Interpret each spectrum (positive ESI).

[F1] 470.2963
#1 89.060 -> 444 C4H9O2+
#2 197.117 -> 543 C11H17O3+
#3 215.127 -> 10000 C11H19O4+
#4 216.132 -> 1207
#5 259.155 -> 697
#6 303.183 -> 484
#7 347.210 -> 382
#8 391.230 -> 341
#9 435.259 -> 3093 C21H39O9+
#10 436.262 -> 969
#11 453.272 -> 2455
#12 454.263 -> 415 C20H40NO10+
#13 467.262 -> 965
#14 468.277 -> 573
#15 470.299 -> 1893 precursor
Which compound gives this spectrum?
C21H44NO10+; most likely C21H40O10 as [M+NH4]+. No structure assigned. Estimated probability 0.94. Elutes at 3.6 min.
Ranked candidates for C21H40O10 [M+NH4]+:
  O=C(O)CCCCCCCC(=O)OCCOCCOCCOCCOCCOCCO (in silico): 0.17
  none of these: 0.83

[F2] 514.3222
#1 89.058 -> 699
#2 125.096 -> 416 C8H13O+
#3 133.086 -> 385
#4 171.100 -> 363
#5 177.110 -> 344
#6 197.117 -> 499 C11H17O3+
#7 215.127 -> 10000 C11H19O4+
#8 216.131 -> 1168
#9 259.154 -> 1028 C13H23O5+
#10 303.179 -> 635
#11 347.206 -> 427
#12 391.232 -> 306
#13 479.285 -> 2861 C23H43O10+
#14 480.302 -> 450
#15 497.294 -> 2869 C23H45O11+
#16 498.297 -> 1028
#17 514.321 -> 2369 precursor
What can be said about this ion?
C23H48NO11+; most likely C23H44O11 as [M+NH4]+. No structure assigned. Estimated probability 0.92. Elutes at 3.6 min.
Ranked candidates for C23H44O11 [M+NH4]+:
  O=C(O)CCCCCCCC(=O)OCCOCCOCCOCCOCCOCCOCCO (in silico): 0.20
  none of these: 0.80

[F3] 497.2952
#1 89.060 -> 890 C4H9O2+
#2 109.064 -> 310
#3 125.096 -> 482 C8H13O+
#4 197.120 -> 752
#5 215.128 -> 10000 C11H19O4+
#6 216.132 -> 1439
#7 259.152 -> 909 C13H23O5+
#8 303.182 -> 1107
#9 347.207 -> 654
#10 348.207 -> 303
#11 391.232 -> 456 C19H35O8+
#12 479.285 -> 2468 C23H43O10+
#13 480.293 -> 497
#14 494.279 -> 370
#15 495.283 -> 786
#16 497.290 -> 550 precursor
Identity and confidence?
C23H45O11+; most likely C23H44O11 as [M+H]+. No structure assigned. Estimated probability 0.92. Elutes at 3.6 min.
Ranked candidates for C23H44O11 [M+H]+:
  O=C(O)CCCCCCCC(=O)OCCOCCOCCOCCOCCOCCOCCO (in silico): 0.17
  none of these: 0.83

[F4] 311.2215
#1 107.088 -> 1548
#2 125.096 -> 2150 C8H13O+
#3 127.110 -> 1973
#4 147.115 -> 1262
#5 155.106 -> 2573 C9H15O2+
#6 169.122 -> 1252 C10H17O2+
#7 175.148 -> 1903 C13H19+
#8 189.128 -> 2159
#9 193.160 -> 2338
#10 207.138 -> 1450 C13H19O2+
#11 209.114 -> 1726
#12 211.169 -> 10000 C13H23O2+
#13 212.172 -> 2219
#14 275.200 -> 4448 C18H27O2+
#15 276.204 -> 1203
#16 291.219 -> 1470
#17 293.182 -> 1429
#18 293.210 -> 5801 C18H29O3+
#19 294.217 -> 1538 C18H30O3+•
#20 295.190 -> 1548 C17H27O4+
#21 309.224 -> 3206
#22 311.221 -> 3738 precursor
Annotation?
The ion is C18H31O4+. Estimated probability 0.99. Elutes at 3.7 min.

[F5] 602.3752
#1 89.059 -> 1570 C4H9O2+
#2 133.088 -> 424
#3 171.102 -> 384
#4 197.112 -> 825
#5 215.127 -> 10000 C11H19O4+
#6 216.132 -> 1033
#7 226.127 -> 384
#8 241.141 -> 416
#9 259.156 -> 1281 C16H21NO2+•
#10 287.080 -> 368
#11 303.180 -> 865 C15H27O6+
#12 327.205 -> 488
#13 435.264 -> 368
#14 567.334 -> 1986 C27H51O12+
#15 568.336 -> 520
#16 585.344 -> 1377 C27H53O13+
#17 586.352 -> 833
#18 587.360 -> 384
#19 599.283 -> 552
#20 600.286 -> 400
#21 600.316 -> 737
#22 602.372 -> 5845 precursor
What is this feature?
C27H56NO13+; most likely C27H52O13 as [M+NH4]+. No structure assigned. Estimated probability 0.93. Elutes at 3.7 min.
Ranked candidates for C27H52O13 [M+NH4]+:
  O=C(O)CCCCCCCC(=O)OCCOCCOCCOCCOCCOCCOCCOCCOCCO (in silico): 0.19
  none of these: 0.81

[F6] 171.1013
#1 83.049 -> 902 C5H7O+
#2 85.066 -> 1740 C5H9O+
#3 93.070 -> 554 C7H9+
#4 95.085 -> 541 C7H11+
#5 97.029 -> 399 C5H5O2+
#6 99.044 -> 3608 C5H7O2+
#7 100.999 -> 374
#8 101.023 -> 3416 C4H5O3+
#9 107.064 -> 412
#10 107.086 -> 3286 C8H11+
#11 111.044 -> 4304 C6H7O2+
#12 111.088 -> 490
#13 111.133 -> 374
#14 115.037 -> 1482
#15 117.069 -> 567 C9H9+
#16 125.098 -> 645
#17 126.026 -> 412
#18 130.973 -> 387
#19 135.079 -> 1289 C9H11O+
#20 152.059 -> 387
#21 153.091 -> 490 C9H13O2+
#22 171.102 -> 10000 precursor
Annotation?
C9H15O3+; most likely C9H14O3 as [M+H]+. No structure assigned. Estimated probability 0.92. Elutes at 3.9 min.

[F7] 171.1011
#1 79.054 -> 753 C6H7+
#2 81.033 -> 234 C5H5O+
#3 81.067 -> 308
#4 83.047 -> 277
#5 85.064 -> 1381 C5H9O+
#6 93.069 -> 1135 C7H9+
#7 95.050 -> 483 C6H7O+
#8 97.028 -> 386 C5H5O2+
#9 97.102 -> 515 C7H13+
#10 99.043 -> 3489 C5H7O2+
#11 101.022 -> 2830 C4H5O3+
#12 107.085 -> 1937 C8H11+
#13 109.069 -> 347
#14 109.104 -> 234
#15 111.043 -> 2449 C6H7O2+
#16 111.080 -> 285 C7H11O+
#17 113.062 -> 269
#18 115.038 -> 632 C5H7O3+
#19 125.096 -> 1743 C8H13O+
#20 135.080 -> 1025 C9H11O+
#21 153.090 -> 339 C9H13O2+
#22 171.101 -> 10000 precursor
Which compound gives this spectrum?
The ion is C9H15O3+. Estimated probability 1.00. Elutes at 3.9 min.

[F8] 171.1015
#1 79.055 -> 1414
#2 81.027 -> 571
#3 81.069 -> 761 C6H9+
#4 81.081 -> 1277
#5 83.014 -> 1820
#6 84.960 -> 598
#7 85.065 -> 3044 C5H9O+
#8 93.069 -> 516 C7H9+
#9 94.036 -> 788
#10 95.082 -> 1250
#11 99.043 -> 4131 C5H7O2+
#12 101.025 -> 1685
#13 101.062 -> 652
#14 107.086 -> 2119 C8H11+
#15 111.044 -> 3586 C6H7O2+
#16 117.055 -> 598 C5H9O3+
#17 125.097 -> 1957
#18 128.987 -> 625
#19 143.072 -> 544
#20 152.108 -> 625
#21 153.099 -> 707
#22 171.101 -> 10000 precursor
What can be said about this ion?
The ion is C9H15O3+. Estimated probability 0.96. Elutes at 3.9 min.
Ranked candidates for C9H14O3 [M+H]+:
  5-pentanoyloxolan-2-one, CCCCC(=O)C1CCC(=O)O1: 0.07
  3-(1-Hydroxy-2-methylproyl)-4-methyl-2(5H)-furanone, CC1=C(C(O)C(C)C)C(=O)OC1: 0.05
  CC1=C(CCC(C)O)C(=O)OC1 (in silico): 0.03
  none of these: 0.85

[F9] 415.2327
#1 83.084 -> 151
#2 97.102 -> 496
#3 107.084 -> 233
#4 125.096 -> 1133 C8H13O+
#5 143.108 -> 283
#6 153.091 -> 302 C9H13O2+
#7 163.109 -> 144
#8 171.100 -> 920 C9H15O3+
#9 172.106 -> 228
#10 185.136 -> 121
#11 189.112 -> 760 C9H17O4+
#12 227.126 -> 1179 C12H19O4+
#13 228.132 -> 194
#14 229.128 -> 121
#15 333.169 -> 126 C19H25O5+
#16 342.130 -> 119
#17 397.222 -> 327 C21H33O7+
#18 398.231 -> 299
#19 399.234 -> 242
#20 413.189 -> 208
#21 413.261 -> 112
#22 415.233 -> 10000 precursor
Annotation?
The ion is C21H35O8+. Estimated probability 0.96. Elutes at 4.1 min.

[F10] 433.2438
#1 83.085 -> 371
#2 97.101 -> 606 C7H13+
#3 107.084 -> 364
#4 125.094 -> 2600
#5 171.101 -> 1587 C9H15O3+
#6 172.106 -> 376
#7 189.112 -> 987 C9H17O4+
#8 227.127 -> 6333 C12H19O4+
#9 228.131 -> 856
#10 245.139 -> 10000 C12H21O5+
#11 246.144 -> 994
#12 397.222 -> 1948 C21H33O7+
#13 415.232 -> 5015 C21H35O8+
#14 416.234 -> 611
#15 431.240 -> 344
What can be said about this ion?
Tentative composition C21H37O9+. Elutes at 4.1 min.

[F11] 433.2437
#1 83.086 -> 329
#2 97.100 -> 958 C7H13+
#3 107.088 -> 537
#4 125.096 -> 2795 C8H13O+
#5 143.108 -> 314
#6 153.089 -> 454
#7 171.102 -> 1915
#8 172.103 -> 629
#9 189.111 -> 1393 C9H17O4+
#10 223.133 -> 309
#11 227.126 -> 6729 C12H19O4+
#12 228.129 -> 1088
#13 229.129 -> 309
#14 245.138 -> 10000 C12H21O5+
#15 246.144 -> 754
#16 397.221 -> 2634 C21H33O7+
#17 398.226 -> 445
#18 415.230 -> 5493 C21H35O8+
#19 416.237 -> 1049 C21H36O8+•
#20 431.238 -> 343
Identity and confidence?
Tentative composition C21H37O9+. Elutes at 4.1 min.

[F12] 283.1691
#1 107.049 -> 10000 C7H7O+
#2 108.053 -> 957
#3 121.064 -> 317
#4 133.065 -> 874 C9H9O+
#5 147.079 -> 654 C10H11O+
#6 189.127 -> 2385 C13H17O+
#7 283.169 -> 3979 precursor
Best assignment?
The ion is C19H23O2+. Estimated probability 1.00. Elutes at 4.2 min.
Ranked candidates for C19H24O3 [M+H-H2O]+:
  Centrolobol, Oc1ccc(CCCCC(O)CCc2ccc(O)cc2)cc1: 0.10
  none of these: 0.90

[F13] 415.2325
#1 83.085 -> 278 C6H11+
#2 93.069 -> 221 C7H9+
#3 97.102 -> 616 C7H13+
#4 107.086 -> 326 C8H11+
#5 109.103 -> 139
#6 111.081 -> 230
#7 125.096 -> 2422 C8H13O+
#8 135.078 -> 169
#9 153.088 -> 165
#10 171.101 -> 1892 C9H15O3+
#11 189.111 -> 1401 C9H17O4+
#12 189.171 -> 178
#13 227.127 -> 1979 C12H19O4+
#14 228.141 -> 143
#15 368.177 -> 152
#16 379.278 -> 143
#17 381.226 -> 213
#18 397.218 -> 898
#19 398.239 -> 239
#20 399.231 -> 230
#21 413.230 -> 521
#22 415.233 -> 10000
Identity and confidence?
The ion is C21H35O8+. Estimated probability 0.96. Elutes at 4.2 min.

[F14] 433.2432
#1 97.101 -> 1076 C7H13+
#2 107.085 -> 408 C8H11+
#3 125.096 -> 3066 C8H13O+
#4 143.107 -> 324
#5 153.090 -> 521
#6 171.101 -> 2996 C9H15O3+
#7 189.111 -> 1444 C9H17O4+
#8 227.127 -> 10000 C12H19O4+
#9 228.132 -> 1381
#10 245.138 -> 6616 C12H21O5+
#11 246.139 -> 738
#12 397.221 -> 3232 C21H33O7+
#13 398.224 -> 467
#14 415.232 -> 9868 C21H35O8+
#15 416.236 -> 1482
Best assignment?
Tentative composition C21H37O9+. Elutes at 4.2 min.

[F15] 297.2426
#1 81.069 -> 1176 C6H9+
#2 83.084 -> 761 C6H11+
#3 95.085 -> 1968 C7H11+
#4 97.101 -> 800 C7H13+
#5 105.069 -> 430 C8H9+
#6 107.085 -> 492 C8H11+
#7 109.100 -> 1530 C8H13+
#8 123.118 -> 1107
#9 151.147 -> 768 C11H19+
#10 153.129 -> 969
#11 155.140 -> 953
#12 169.122 -> 4565 C10H17O2+
#13 170.122 -> 561
#14 183.136 -> 576
#15 209.153 -> 584 C13H21O2+
#16 251.237 -> 1653 C17H31O+
#17 261.221 -> 446 C18H29O+
#18 263.073 -> 484
#19 279.231 -> 10000 C18H31O2+
#20 280.230 -> 2091
#21 281.241 -> 738
#22 297.242 -> 969 precursor
Identity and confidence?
The ion is C18H33O3+. Estimated probability 1.00. Elutes at 6.2 min.

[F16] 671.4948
#1 85.101 -> 947 C6H13+
#2 87.046 -> 717
#3 89.060 -> 4890 C4H9O2+
#4 117.090 -> 1251 C6H13O2+
#5 133.086 -> 6509 C6H13O3+
#6 134.090 -> 587
#7 161.116 -> 736 C8H17O3+
#8 169.195 -> 817 C12H25+
#9 175.097 -> 432 C8H15O4+
#10 177.112 -> 4082 C8H17O4+
#11 178.115 -> 594
#12 213.220 -> 1191 C14H29O+
#13 221.139 -> 1458 C10H21O5+
#14 257.248 -> 3447 C16H33O2+
#15 258.251 -> 743
#16 265.165 -> 1052 C12H25O6+
#17 301.275 -> 2256
#18 309.193 -> 1235
#19 353.219 -> 1012
#20 397.238 -> 775
#21 503.306 -> 1823 C22H47O12+
#22 671.494 -> 10000 precursor
What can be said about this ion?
C34H71O12+; most likely C34H70O12 as [M+H]+. No structure assigned. Estimated probability 0.96. Elutes at 6.4 min.
Ranked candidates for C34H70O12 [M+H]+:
  CCCCCCCCCCCCOCCOCCOCCOCCOCCOCCOCCOCCOCCOCCOCCO: 0.45
  none of these: 0.55

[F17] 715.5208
#1 85.102 -> 793 C6H13+
#2 89.060 -> 5835 C4H9O2+
#3 99.116 -> 535 C7H15+
#4 117.088 -> 643
#5 133.085 -> 4998 C6H13O3+
#6 161.116 -> 632
#7 169.195 -> 771 C12H25+
#8 177.111 -> 3245 C8H17O4+
#9 213.223 -> 898
#10 221.138 -> 1029 C10H21O5+
#11 257.248 -> 2649 C16H33O2+
#12 258.250 -> 546
#13 265.165 -> 1010
#14 283.171 -> 677
#15 301.273 -> 1979 C18H37O3+
#16 309.196 -> 662
#17 353.217 -> 613 C16H33O8+
#18 441.267 -> 486 C20H41O10+
#19 455.372 -> 875
#20 547.335 -> 737
#21 548.335 -> 479
#22 715.520 -> 10000 precursor
Identity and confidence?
C36H75O13+; most likely C36H74O13 as [M+H]+. No structure assigned. Class: Organooxygen compounds. Estimated probability 0.95. Elutes at 6.4 min.
Ranked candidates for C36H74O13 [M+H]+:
  CCCCCCCCCCCCOCCOCCOCCOCCOCCOCCOCCOCCOCCOCCOCCOCCO: 0.30
  none of these: 0.70

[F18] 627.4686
#1 85.101 -> 692 C6H13+
#2 89.060 -> 6299 C4H9O2+
#3 99.116 -> 439 C7H15+
#4 117.091 -> 663 C6H13O2+
#5 133.085 -> 6626 C6H13O3+
#6 161.118 -> 527
#7 169.196 -> 1008
#8 177.112 -> 4561 C8H17O4+
#9 178.114 -> 490
#10 213.221 -> 756 C14H29O+
#11 221.137 -> 1609 C10H21O5+
#12 257.247 -> 2418 C16H33O2+
#13 258.251 -> 507
#14 265.166 -> 1068
#15 301.273 -> 1798 C18H37O3+
#16 309.191 -> 683 C14H29O7+
#17 353.216 -> 416 C16H33O8+
#18 445.369 -> 427
#19 459.281 -> 1270
#20 495.387 -> 434 C26H55O8+
#21 624.028 -> 782
#22 627.469 -> 10000 precursor
Identity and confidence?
C32H67O11+; most likely C32H66O11 as [M+H]+. No structure assigned. Class: Organooxygen compounds. Estimated probability 0.98. Elutes at 6.4 min.
Ranked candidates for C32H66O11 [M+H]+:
  CCCCCCCCCCCCOCCOCCOCCOCCOCCOCCOCCOCCOCCOCCO: 0.46
  none of these: 0.54

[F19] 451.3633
#1 85.101 -> 1727 C6H13+
#2 89.060 -> 10000
#3 90.063 -> 601
#4 99.116 -> 872 C7H15+
#5 113.132 -> 1086 C8H17+
#6 117.092 -> 700 C6H13O2+
#7 133.085 -> 9346
#8 134.090 -> 704
#9 169.194 -> 1541 C12H25+
#10 177.112 -> 4780
#11 178.116 -> 537
#12 195.121 -> 605
#13 213.221 -> 1230 C14H29O+
#14 221.138 -> 1214
#15 239.148 -> 840 C10H23O6+
#16 257.247 -> 2710
#17 258.245 -> 390
#18 283.175 -> 5283 C12H27O7+
#19 301.272 -> 764
#20 302.274 -> 374
#21 407.332 -> 848
#22 451.365 -> 8843 precursor
What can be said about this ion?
Level 3: related to the [M+H]+ ion of Laureth-5, CCCCCCCCCCCCOCCOCCOCCOCCOCCO, with +C2H4O (+44.0262 Da). So [M+H]+ of C24H50O7. Treat the relationship as a lead only. Elutes at 6.5 min.

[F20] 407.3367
#1 85.100 -> 1262 C6H13+
#2 89.060 -> 9185
#3 99.115 -> 820
#4 113.134 -> 420
#5 133.086 -> 7964
#6 151.095 -> 657
#7 169.195 -> 1271 C12H25+
#8 177.111 -> 2021
#9 195.122 -> 685 C8H19O5+
#10 213.224 -> 748
#11 221.136 -> 529
#12 239.148 -> 4182 C10H23O6+
#13 240.153 -> 318
#14 257.247 -> 1355
#15 301.275 -> 522
#16 363.310 -> 407
#17 407.337 -> 10000 precursor
Best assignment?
Level 2: Laureth-5 | C22H46O6 | [M+H]+ | CCCCCCCCCCCCOCCOCCOCCOCCOCCO The spectrum does not place double bonds or branches. Elutes at 6.5 min.
